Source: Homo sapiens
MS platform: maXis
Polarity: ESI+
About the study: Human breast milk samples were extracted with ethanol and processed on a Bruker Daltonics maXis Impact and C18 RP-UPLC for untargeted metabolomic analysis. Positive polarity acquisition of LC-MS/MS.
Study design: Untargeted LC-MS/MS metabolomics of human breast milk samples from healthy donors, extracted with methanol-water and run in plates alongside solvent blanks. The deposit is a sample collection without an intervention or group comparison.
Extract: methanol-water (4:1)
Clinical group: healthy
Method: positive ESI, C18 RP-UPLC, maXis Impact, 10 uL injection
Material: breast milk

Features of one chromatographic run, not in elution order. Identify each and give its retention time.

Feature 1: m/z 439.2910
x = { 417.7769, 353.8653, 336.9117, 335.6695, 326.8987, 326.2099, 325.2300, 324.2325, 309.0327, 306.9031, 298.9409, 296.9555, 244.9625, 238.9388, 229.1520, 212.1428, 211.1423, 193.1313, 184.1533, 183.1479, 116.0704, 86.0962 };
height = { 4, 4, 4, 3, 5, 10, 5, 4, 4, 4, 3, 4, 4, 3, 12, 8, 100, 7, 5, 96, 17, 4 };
Likely formula C22H38N4O5 ([M+H]+, ion C22H39N4O5+). Likely class: Polypeptides. Estimated probability 0.94. Elutes at 3.4 min.
Candidates for C22H38N4O5 [M+H]+, with the chance of each: CC(C)CC(N)C(=O)N1CCCC1C(=O)NC(CC(C)C)C(=O)N1CCCC1C(=O)O (in silico): 7%; CCC(C)C(N)C(=O)N1CCCC1C(=O)NC(CC(C)C)C(=O)N1CCCC1C(=O)O (in silico): 4%; CCC(C)C(NC(=O)C1CCCN1C(=O)C(N)CC(C)C)C(=O)N1CCCC1C(=O)O (in silico): 3%; not listed: 86%

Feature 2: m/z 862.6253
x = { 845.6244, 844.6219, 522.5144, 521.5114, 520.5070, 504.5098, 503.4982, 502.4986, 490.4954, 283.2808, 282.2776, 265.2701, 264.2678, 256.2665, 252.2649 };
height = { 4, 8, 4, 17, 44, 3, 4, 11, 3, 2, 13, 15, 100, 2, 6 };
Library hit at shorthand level: Hex2Cer 18:1;O2/16:0 | C46H87NO13 | [M+H]+. (dihexosylceramide). Elutes at 9.6 min.

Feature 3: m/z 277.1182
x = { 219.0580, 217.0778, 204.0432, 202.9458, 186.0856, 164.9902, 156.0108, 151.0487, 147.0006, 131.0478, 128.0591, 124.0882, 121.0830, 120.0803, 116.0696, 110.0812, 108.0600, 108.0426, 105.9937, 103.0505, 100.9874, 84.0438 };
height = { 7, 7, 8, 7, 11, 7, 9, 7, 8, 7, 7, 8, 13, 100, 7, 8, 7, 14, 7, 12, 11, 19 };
Composition C14H17N2O4+; not identified further. Likely class: Carboxylic acids and derivatives. Estimated probability 0.96. Elutes at 2.9 min.
Candidates for C14H18N2O5 [M+H-H2O]+, with the chance of each: Glutamylphenylalanine, NC(CCC(=O)NC(Cc1ccccc1)C(=O)O)C(=O)O: 28%; not listed: 72%

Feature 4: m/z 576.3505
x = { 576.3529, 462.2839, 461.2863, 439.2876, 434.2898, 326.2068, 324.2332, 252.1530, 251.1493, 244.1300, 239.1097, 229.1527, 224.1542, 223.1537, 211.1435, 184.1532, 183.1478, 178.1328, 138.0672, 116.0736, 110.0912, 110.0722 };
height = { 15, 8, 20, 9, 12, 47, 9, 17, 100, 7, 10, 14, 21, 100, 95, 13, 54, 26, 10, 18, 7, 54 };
Likely formula C28H45N7O6 ([M+H]+, ion C28H46N7O6+). Likely class: Polypeptides. Estimated probability 0.94. Elutes at 3.2 min.
Candidates for C28H45N7O6 [M+H]+, with the chance of each: CC(C)CC(NC(=O)C1CCCN1C(=O)C(CC(C)C)NC(=O)C(N)Cc1cnc[nH]1)C(=O)N1CCCC1C(=O)O: 30%; CC(C)CC(N)C(=O)NC(Cc1cnc[nH]1)C(=O)N1CCCC1C(=O)NC(CC(C)C)C(=O)N1CCCC1C(=O)O (in silico): 4%; not listed: 66%

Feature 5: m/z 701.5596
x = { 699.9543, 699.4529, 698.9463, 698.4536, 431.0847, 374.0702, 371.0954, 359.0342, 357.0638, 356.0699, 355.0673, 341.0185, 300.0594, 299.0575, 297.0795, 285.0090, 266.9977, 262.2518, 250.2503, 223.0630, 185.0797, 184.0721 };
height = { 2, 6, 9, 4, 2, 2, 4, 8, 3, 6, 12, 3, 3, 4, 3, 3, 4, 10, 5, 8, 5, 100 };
Lipid: SM 34:2;O2 (C39H77N2O6P, [M+H]+). Elutes at 9.5 min.
